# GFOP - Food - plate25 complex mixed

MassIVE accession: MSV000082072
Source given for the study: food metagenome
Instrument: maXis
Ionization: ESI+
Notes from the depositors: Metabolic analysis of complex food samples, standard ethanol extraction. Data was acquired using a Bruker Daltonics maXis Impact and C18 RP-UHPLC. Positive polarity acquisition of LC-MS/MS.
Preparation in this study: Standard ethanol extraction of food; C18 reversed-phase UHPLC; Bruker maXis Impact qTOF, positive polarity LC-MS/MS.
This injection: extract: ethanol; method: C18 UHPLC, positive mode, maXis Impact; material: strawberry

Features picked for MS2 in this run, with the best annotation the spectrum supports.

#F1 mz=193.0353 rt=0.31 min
111.0090 = 100 "C5H3O3+ (loss of CH6O4)"
139.0040 = 51
68.9994 = 40
129.0192 = 26 "C5H5O4+ (loss of CH2O2 + H2O)"
87.0096 = 14
140.0094 = 5
112.0141 = 4
ID: Citric acid, C6H8O7, [M+H]+, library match (level 2). SMILES O=C(O)CC(O)(CC(=O)O)C(=O)O Regioisomers cannot be ruled out by MS2.

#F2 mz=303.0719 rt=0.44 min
127.0400 = 100 "C6H7O3+"
169.0492 = 15
155.0339 = 13 "C7H7O4+"
151.0404 = 11 "C8H7O3+"
99.0455 = 11 "C5H7O2+"
95.0137 = 10 "C5H3O2+"
153.0182 = 9 "C7H5O4+"
141.0192 = 9 "C6H5O4+"
197.0443 = 7 "C9H9O5+"
135.0460 = 6
129.0199 = 6 "C5H5O4+"
285.0609 = 6 "C12H13O8+ (loss of H2O)"
137.0244 = 6 "C7H5O3+"
113.0247 = 5 "C5H5O3+"
ID: Best ion formula, uncertain: C12H15O9+. Estimated probability 0.67.
Candidates for C12H14O9 [M+H]+, with the chance of each: O=C(O)C1OC(Oc2cc(O)cc(O)c2)C(O)C(O)C1O, p=20%; something else, p=80%

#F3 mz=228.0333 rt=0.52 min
168.0127 = 100 "C7H6NO2S+ (loss of C2H4O2)"
228.0330 = 94 "C9H10NO4S+ (precursor)"
150.0563 = 49 "C8H8NO2+ (loss of CH2O2S)"
156.0127 = 36 "C6H6NO2S+ (loss of C3H4O2)"
182.0279 = 34 "C8H8NO2S+ (loss of CH2O2)"
183.0343 = 18
149.0477 = 9
ID: Likely formula C9H9NO4S ([M+H]+, ion C9H10NO4S+). Class: Benzothiazines. Estimated probability 0.95.
Candidates for C9H9NO4S [M+H]+, with the chance of each: O=C(O)C1CSc2cc(O)c(O)cc2N1 (in silico), p=18%; O=C(O)C1CSc2c(O)ccc(O)c2N1 (in silico), p=3%; something else, p=79%

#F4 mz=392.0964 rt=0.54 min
230.0430 = 100 "C10H9NNaO4+"
392.0958 = 72 "C16H19NNaO9+ (precursor)"
203.0536 = 21 "C6H12NaO6+"
231.0458 = 13
163.0389 = 9 "C9H7O3+"
213.0396 = 7 "C9H9O6+"
ID: Likely formula C16H19NO9 ([M+Na]+, ion C16H19NNaO9+). Estimated probability 0.98.
Candidates for C16H19NO9 [M+Na]+, with the chance of each: O=C(O)CC1(OC2OC(CO)C(O)C(O)C2O)C(=O)Nc2ccccc21, p=16%; something else, p=84%

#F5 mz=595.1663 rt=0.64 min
271.0609 = 100 "C15H11O5+"
272.0636 = 15
433.1156 = 13 "C21H21O10+"
ID: Ion formula C27H31O15+; adduct and structure open. Estimated probability 1.00.
Candidates for C27H31O15 [M]+, with the chance of each: Pelargonidin-3,5-di-beta-D-glucoside, OCC1OC(Oc2cc3c(OC4OC(CO)C(O)C(O)C4O)cc(O)cc3[o+]c2-c2ccc(O)cc2)C(O)C(O)C1O, p=10%; something else, p=90%

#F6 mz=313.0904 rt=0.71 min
313.0898 = 100 "C12H18NaO8+ (precursor)"
151.0369 = 19 "C6H8NaO3+"
185.0432 = 8 "C6H10NaO5+"
285.0952 = 6 "C11H18NaO7+ (loss of CO)"
150.0303 = 3
185.0152 = 2
221.0318 = 2 "C7H9O8+ (loss of C5H9Na)"
129.0560 = 2 "C6H9O3+"
237.0349 = 1
158.9990 = 1
98.9788 = 1
180.0868 = 1
189.0353 = 1
203.0234 = 1
ID: Likely formula C12H18O8 ([M+Na]+, ion C12H18NaO8+). Estimated probability 0.95.
Candidates for C12H18O8 [M+Na]+, with the chance of each: 2,5-dimethyl-4-hydroxy-3(2H)-furanone beta-glucopyranoside, CC1=C(OC2OC(CO)C(O)C(O)C2O)C(=O)C(C)O1, p=46%; CC1=C(OC2OC(CO)C(O)C(O)C2O)OC(C)C1=O, p=4%; something else, p=50%

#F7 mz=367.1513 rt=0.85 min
188.0714 = 100 "C11H10NO2+"
146.0614 = 77 "C9H8NO+"
144.0817 = 34 "C10H10N+"
156.0820 = 33 "C11H10N+"
229.0976 = 28 "C13H13N2O2+"
332.1125 = 28
130.0674 = 23
132.0819 = 22 "C9H10N+"
168.0812 = 15 "C12H10N+"
276.1240 = 13 "C15H18NO4+ (loss of C2H5NO3)"
258.1150 = 13 "C15H16NO3+"
170.0623 = 13
303.1351 = 11 "C16H19N2O4+ (loss of CH2O2 + H2O)"
183.0909 = 11 "C9H13NO3+•"
ID: Formula C17H22N2O7, ion [M+H]+. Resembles 1-beta-D-Glucopyranosyl-L-tryptophan (NC(Cc1cn(C2OC(CO)C(O)C(O)C2O)c2ccccc12)C(=O)O) but not peak for peak; possibly an isomer. (Nucleosides, nucleotides, and analogues / Nucleoside and nucleotide analogues)

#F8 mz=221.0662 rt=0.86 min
111.0087 = 100 "C5H3O3+"
139.0033 = 97
68.9992 = 21
129.0192 = 17 "C5H5O4+ (loss of C3H8O3)"
157.0492 = 12
157.0136 = 10 "C6H5O5+ (loss of C2H8O2)"
115.0390 = 9 "C5H7O3+"
87.0083 = 6 "C3H3O3+"
140.0059 = 4
ID: Likely formula C8H12O7 ([M+H]+, ion C8H13O7+). Class: Carboxylic acids and derivatives. Estimated probability 1.00.
Candidates for C8H12O7 [M+H]+, with the chance of each: 2-(2-ethoxy-2-oxoethyl)-2-hydroxybutanedioic acid, CCOC(=O)CC(O)(CC(=O)O)C(=O)O, p=40%; Citronensauredimethylester, COC(=O)CC(O)(CC(=O)OC)C(=O)O, p=4%; 3-ethoxycarbonyl-3-hydroxypentanedioic acid, CCOC(=O)C(O)(CC(=O)O)CC(=O)O, p=3%; something else, p=53%

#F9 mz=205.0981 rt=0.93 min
118.0663 = 100 "C8H8N+ (*c1c[nH]c2ccccc12)"
146.0608 = 87 "C9H8NO+ (loss of C2H5NO)"
143.0736 = 49 "C10H9N+•"
144.0812 = 46 "C10H10N+ (loss of CH3NO2)"
132.0815 = 31 "C9H10N+ (*Cc1c[nH]c2ccccc12)"
142.0657 = 25 "C10H8N+ (loss of CH5NO2)"
130.0660 = 22 "C9H8N+ indolylmethyl (quinolinium)"
115.0549 = 20 "C9H7+ (loss of C2H6N2O2)"
170.0607 = 17 "C11H8NO+ (loss of H2O + NH3)"
159.0928 = 16 "C10H11N2+ tryptophan immonium"
117.0596 = 14
188.0717 = 11 "C11H10NO2+ (loss of NH3)"
147.0638 = 7
91.0558 = 7
ID: Tryptophan, C11H12N2O2, [M+H]+, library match (level 2). SMILES NC(Cc1c[nH]c2ccccc12)C(=O)O. Compound class: Organoheterocyclic compounds > Indoles and derivatives.

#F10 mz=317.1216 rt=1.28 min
317.1233 = 100 "C12H22NaO8+ (precursor)"
203.0545 = 25 "C6H12NaO6+"
155.0678 = 21 "C6H12NaO3+"
185.0427 = 14 "C6H10NaO5+"
146.0620 = 9
175.0168 = 5
143.0316 = 4 "C4H8NaO4+"
ID: Likely formula C12H22O8 ([M+Na]+, ion C12H22NaO8+). Estimated probability 0.96.

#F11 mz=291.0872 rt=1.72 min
139.0398 = 100 "C7H7O3+"
123.0449 = 62 "C7H7O2+"
147.0450 = 28 "C9H7O2+"
161.0607 = 16 "C10H9O2+"
207.0659 = 11 "C11H11O4+ (loss of C4H4O2)"
140.0435 = 7
165.0553 = 7 "C9H9O3+"
179.0712 = 7 "C10H11O3+"
119.0500 = 6 "C8H7O+"
143.0504 = 6 "C10H7O+"
189.0563 = 5 "C11H9O3+"
124.0486 = 4
ID: epicatechin, C15H14O6, [M+H]+, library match (level 2). SMILES Oc1cc(O)c2c(c1)OC(c1ccc(O)c(O)c1)C(O)C2 Alternative with the same formula: 3`,4,4`,5,7-Pentahydroxyflavan (Oc1cc(O)c2c(c1)OC(c1ccc(O)c(O)c1)CC2O). Class: Flavonoids.

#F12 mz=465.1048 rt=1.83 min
271.0612 = 100 "C15H11O5+"
272.0658 = 20
179.0345 = 15 "C9H7O4+"
123.0455 = 14 "C7H7O2+"
319.0437 = 14
337.0623 = 7
273.0727 = 4
429.0783 = 4
231.0300 = 4 "C12H7O5+"
ID: Ion formula C21H21O12+; adduct and structure open. Estimated probability 0.99.

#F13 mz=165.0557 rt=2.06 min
119.0504 = 100 "C8H7O+ (loss of CH2O2)"
91.0559 = 97
147.0447 = 39 "C9H7O2+ (loss of H2O)"
120.0544 = 9
148.0459 = 5
92.0615 = 5
ID: Ion formula C9H9O3+; adduct and structure open. Class: Cinnamic acids and derivatives. Estimated probability 1.00.

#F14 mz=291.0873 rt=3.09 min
139.0388 = 100 "C7H7O3+"
123.0450 = 77 "C7H7O2+"
147.0455 = 32 "C9H7O2+"
161.0596 = 16 "C10H9O2+"
207.0651 = 13 "C11H11O4+ (loss of C4H4O2)"
119.0503 = 9 "C8H7O+"
189.0566 = 7 "C11H9O3+"
165.0538 = 7
179.0713 = 7 "C10H11O3+"
140.0402 = 6
215.0710 = 5
124.0491 = 4
ID: Putatively epicatechin (C15H14O6, [M+H]+): c1(O)ccc(C2Oc3cc(O)cc(O)c3CC2O)cc1O Alternative with the same formula: 3`,4,4`,5,7-Pentahydroxyflavan (Oc1cc(O)c2c(c1)OC(c1ccc(O)c(O)c1)CC2O). (Phenylpropanoids and polyketides / Flavonoids)

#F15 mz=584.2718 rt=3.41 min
207.1033 = 100 "C12H15O3+"
181.0869 = 47 "C10H13O3+"
189.0926 = 46 "C12H13O2+"
163.0751 = 41
331.1548 = 41 "C19H23O5+"
137.0611 = 37 "C8H9O2+"
149.0597 = 24 "C9H9O2+"
161.0603 = 23 "C10H9O2+"
165.0923 = 19 "C10H13O2+"
179.0706 = 19 "C10H11O3+"
313.1441 = 18 "C19H21O4+"
151.0769 = 17 "C9H11O2+"
271.0609 = 17 "C15H11O5+"
287.1285 = 16 "C17H19O4+"
ID: Likely formula C28H38O12 ([M+NH4]+, ion C28H42NO12+). Estimated probability 0.96.

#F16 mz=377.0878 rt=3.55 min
139.0397 = 100 "C7H7O3+"
123.0449 = 96 "C7H7O2+"
147.0450 = 37 "C9H7O2+"
165.0551 = 15 "C9H9O3+"
140.0428 = 6
124.0482 = 6
151.0396 = 5 "C8H7O3+"
119.0500 = 4 "C8H7O+"
ID: Likely formula C18H16O9 ([M+H]+, ion C18H17O9+). Estimated probability 0.99.
Candidates for C18H16O9 [M+H]+, with the chance of each: O=C(O)CC(=O)OC1Cc2c(O)cc(O)cc2OC1c1ccc(O)c(O)c1 (in silico), p=18%; something else, p=82%

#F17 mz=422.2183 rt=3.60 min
163.0760 = 100 "C10H11O2+"
137.0605 = 60 "C8H9O2+"
189.0919 = 50 "C12H13O2+"
161.0606 = 47 "C10H9O2+"
207.1024 = 33 "C12H15O3+"
147.0448 = 25 "C9H7O2+"
311.1281 = 24 "C19H19O4+"
181.0870 = 22 "C10H13O3+"
151.0762 = 22 "C9H11O2+"
107.0502 = 15 "C7H7O+"
285.1124 = 14
119.0500 = 12 "C8H7O+"
162.0664 = 11
161.0968 = 11 "C11H13O+"
ID: Likely formula C22H28O7 ([M+NH4]+, ion C22H32NO7+). Estimated probability 0.98.

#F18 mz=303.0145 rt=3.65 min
303.0138 = 100 "C14H7O8+ (precursor)"
275.0196 = 52 "C13H7O7+ (loss of CO)"
257.0087 = 48
285.0038 = 33
229.0143 = 24
247.0247 = 17 "C12H7O6+ (loss of C2O2)"
201.0188 = 17
276.0251 = 6
259.0219 = 5
173.0242 = 5
231.0281 = 5
286.0055 = 4
137.0605 = 4
258.0134 = 4
ID: Neutral formula C14H6O8 ([M+H]+); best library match Ellagic acid, SMILES O=c1oc2c(O)c(O)cc3c(=O)oc4c(O)c(O)cc1c4c23.

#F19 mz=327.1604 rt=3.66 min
137.0603 = 100 "C8H9O2+"
163.0765 = 29 "C10H11O2+"
133.0661 = 24 "C9H9O+"
138.0640 = 15
131.0498 = 12 "C9H7O+"
135.0797 = 10
151.0768 = 9 "C9H11O2+"
122.0381 = 8
134.0685 = 5
164.0804 = 5
145.0647 = 4 "C10H9O+"
ID: Ion formula C20H23O4+; adduct and structure open. Estimated probability 1.00.

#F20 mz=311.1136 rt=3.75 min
131.0500 = 100 "C9H7O+"
149.0602 = 28 "C9H9O2+"
103.0554 = 11 "C8H7+"
132.0538 = 8
ID: Likely formula C15H18O7 ([M+H]+, ion C15H19O7+). Estimated probability 0.98.
Candidates for C15H18O7 [M+H]+, with the chance of each: 1-O-trans-cinnamoyl-beta-D-glucopyranose, O=C(C=Cc1ccccc1)OC1OC(CO)C(O)C(O)C1O, p=27%; t-Cinnamoyl glucose, O=C(C=Cc1ccccc1)OCC1OC(O)C(O)C(O)C1O, p=5%; something else, p=68%

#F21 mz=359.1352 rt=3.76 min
221.0818 = 100 "C12H13O4+"
275.0919 = 69 "C15H15O5+ (loss of CH8O4)"
203.0714 = 68
257.0822 = 66 "C15H13O4+"
209.0821 = 66 "C11H13O4+"
191.0708 = 56 "C11H11O3+"
175.0767 = 55 "C11H11O2+"
263.0913 = 51 "C14H15O5+ (loss of C2H8O4)"
239.0918 = 36 "C12H15O5+"
287.0917 = 34 "C16H15O5+ (loss of H8O4)"
147.0453 = 33 "C9H7O2+"
217.0868 = 20 "C13H13O3+"
235.0973 = 19 "C13H15O4+"
269.0817 = 17 "C16H13O4+ (loss of H10O5)"
ID: Likely formula C16H22O9 ([M+H]+, ion C16H23O9+). Estimated probability 0.99.

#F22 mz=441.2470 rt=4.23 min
441.2477 = 100 "C21H38NaO8+ (precursor)"
203.0537 = 23 "C6H12NaO6+"
263.1985 = 15 "C15H28NaO2+"
201.0379 = 14 "C6H10NaO6+"
261.1839 = 12 "C15H26NaO2+"
264.2047 = 2
295.1596 = 2
158.9951 = 2
262.1892 = 2
204.0559 = 1
277.1423 = 1 "C14H22NaO4+"
279.1926 = 1
202.0405 = 1
229.1097 = 1 "C11H17O5+"
ID: Likely formula C21H38O8 ([M+Na]+, ion C21H38NaO8+). Estimated probability 0.96.

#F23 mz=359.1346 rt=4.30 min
197.0817 = 100 "C10H13O4+"
179.0714 = 33 "C10H11O3+"
155.0347 = 11 "C7H7O4+"
198.0853 = 9
123.0453 = 7 "C7H7O2+"
151.0762 = 7 "C9H11O2+"
139.0397 = 6 "C7H7O3+"
113.0610 = 5 "C6H9O2+"
ID: Likely formula C16H22O9 ([M+H]+, ion C16H23O9+). Class: Organooxygen compounds. Estimated probability 0.99.

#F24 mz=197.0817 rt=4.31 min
123.0446 = 100 "C7H7O2+ (loss of C3H6O2)"
139.0393 = 90 "C7H7O3+ (loss of C3H6O)"
155.0344 = 46 "C7H7O4+ (loss of C3H6)"
179.0725 = 17
151.0762 = 14 "C9H11O2+ (loss of CH2O2)"
150.0325 = 13 "C8H6O3+•"
153.0195 = 13 "C7H5O4+ (loss of C3H8)"
127.0399 = 12 "C6H7O3+ (loss of C4H6O)"
124.0474 = 8
197.0820 = 7 "C10H13O4+ (precursor)"
111.0445 = 6 "C6H7O2+ (loss of C4H6O2)"
161.0612 = 5 "C10H9O2+ (loss of 2 H2O)"
105.0717 = 5
137.0253 = 5
ID: Ion formula C10H13O4+; adduct and structure open. Estimated probability 1.00.

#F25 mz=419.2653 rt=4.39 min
135.1177 = 100 "C10H15+"
203.1799 = 36 "C15H23+"
221.1898 = 32 "C15H25O+"
133.1030 = 17
81.0721 = 16
147.1168 = 16 "C11H15+"
136.1215 = 12
127.1133 = 12
161.1339 = 11 "C12H17+"
123.1185 = 11 "C9H15+"
119.0863 = 11 "C9H11+"
107.0852 = 10 "C8H11+"
109.1017 = 9 "C8H13+"
153.1279 = 8
ID: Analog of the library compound (CC(O)CCC1C(COC2OC(CO)C(O)C(O)C2O)CC(O)CC1(C)C); mass difference +26.0157, +C2H2. That gives C21H38O8 ([M+H]+). The scaffold is a hypothesis.

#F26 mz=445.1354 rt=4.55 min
197.0819 = 100 "C10H13O4+"
179.0706 = 25 "C10H11O3+"
198.0860 = 12
123.0441 = 6 "C7H7O2+"
151.0754 = 6 "C9H11O2+"
155.0353 = 4 "C7H7O4+"
ID: Likely formula C19H24O12 ([M+H]+, ion C19H25O12+). Class: Organooxygen compounds. Estimated probability 0.93.

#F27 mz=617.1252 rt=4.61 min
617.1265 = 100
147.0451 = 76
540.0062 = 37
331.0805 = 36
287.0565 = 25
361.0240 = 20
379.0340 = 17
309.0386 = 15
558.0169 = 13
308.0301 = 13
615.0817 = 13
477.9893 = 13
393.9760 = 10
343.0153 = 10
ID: No confident match or formula.

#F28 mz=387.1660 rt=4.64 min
249.1139 = 100 "C14H17O4+"
303.1245 = 68 "C17H19O5+ (loss of CH8O4)"
237.1133 = 55 "C13H17O4+"
285.1141 = 52 "C17H17O4+"
267.1229 = 50 "C14H19O5+"
291.1233 = 49 "C16H19O5+ (loss of C2H8O4)"
181.0505 = 37 "C9H9O4+"
219.1017 = 35 "C13H15O3+"
151.0397 = 28 "C8H7O3+"
147.0445 = 26 "C9H7O2+"
315.1253 = 24 "C18H19O5+ (loss of H8O4)"
231.1004 = 24
263.1298 = 17 "C15H19O4+"
163.0401 = 15 "C9H7O3+"
ID: Likely formula C18H26O9 ([M+H]+, ion C18H27O9+). Estimated probability 0.99.
Candidates for C18H26O9 [M+H]+, with the chance of each: CC(C)CCC(=O)c1c(O)cc(O)c(C2OC(CO)C(O)C(O)C2O)c1O (in silico), p=8%; CCCCCC(=O)c1c(O)cc(O)c(C2OC(CO)C(O)C(O)C2O)c1O (in silico), p=3%; something else, p=89%

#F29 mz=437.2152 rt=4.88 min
275.1624 = 100 "C15H24NaO3+"
437.2148 = 23 "C21H34NaO8+ (precursor)"
276.1658 = 16
185.0426 = 7 "C6H10NaO5+"
ID: Likely formula C21H34O8 ([M+Na]+, ion C21H34NaO8+). Estimated probability 0.97.

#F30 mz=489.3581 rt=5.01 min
147.1176 = 100 "C11H15+"
205.1596 = 95 "C14H21O+"
201.1646 = 92 "C15H21+"
187.1483 = 56 "C14H19+"
189.1642 = 29 "C14H21+"
219.1757 = 27 "C15H23O+"
407.3315 = 26 "C29H43O+ (loss of CH6O4)"
133.1024 = 23 "C10H13+"
177.1650 = 22 "C13H21+"
425.3408 = 19
135.1179 = 19 "C10H15+"
131.0866 = 19 "C10H11+"
206.1632 = 17
453.3359 = 17
ID: euscaphic acid, C30H48O5, [M+H]+, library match (level 2). SMILES CC1CCC2(C(=O)O)CCC3(C)C(=CCC4C5(C)CC(O)C(O)C(C)(C)C5CCC43C)C2C1(C)O Ambiguous: arjunic acid (CC1(C)CCC2(C(=O)O)CCC3(C)C(=CCC4C5(C)CC(O)C(O)C(C)(C)C5CCC43C)C2C1O) fits too.

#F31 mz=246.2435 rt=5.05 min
246.2437 = 100 "C14H32NO2+ (precursor)"
228.2331 = 20 "C14H30NO+ (loss of H2O)"
106.0891 = 10
88.0786 = 8
102.0910 = 7
202.2173 = 4 "C12H28NO+ (loss of C2H4O)"
70.0678 = 3
ID: Ion formula C14H32NO2+; adduct and structure open. Class: Fatty Acyls. Estimated probability 1.00.

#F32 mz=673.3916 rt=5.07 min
673.3917 = 100 "C36H58NaO10+ (precursor)"
511.3392 = 12 "C30H48NaO5+"
512.3408 = 4
185.0443 = 3
ID: Likely formula C36H58O10 ([M+Na]+, ion C36H58NaO10+). Class: Prenol lipids. Estimated probability 0.98.
Candidates for C36H58O10 [M+Na]+, with the chance of each: Pedunculoside, CC1CCC2(C(=O)OC3OC(CO)C(O)C(O)C3O)CCC3(C)C(=CCC4C5(C)CCC(O)C(C)(CO)C5CCC43C)C2C1(C)O, p=7%; CC1C(CO)CCC2(C(=O)OC3OC(CO)C(O)C(O)C3O)CCC3(C)C(=CCC4C5(C)CC(O)C(O)C(C)(C)C5CCC43C)C12, p=4%; Rosamultin, CC1CCC2(C(=O)OC3OC(CO)C(O)C(O)C3O)CCC3(C)C(=CCC4C5(C)CC(O)C(O)C(C)(C)C5CCC43C)C2C1(C)O, p=3%; something else, p=86%

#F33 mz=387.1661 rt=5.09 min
225.1130 = 100 "C12H17O4+"
139.0399 = 19 "C7H7O3+"
155.0346 = 18 "C7H7O4+"
226.1158 = 12
165.0556 = 10 "C9H9O3+"
207.1027 = 8 "C12H15O3+"
141.0918 = 7 "C8H13O2+"
ID: Likely formula C18H26O9 ([M+H]+, ion C18H27O9+). Estimated probability 0.98.
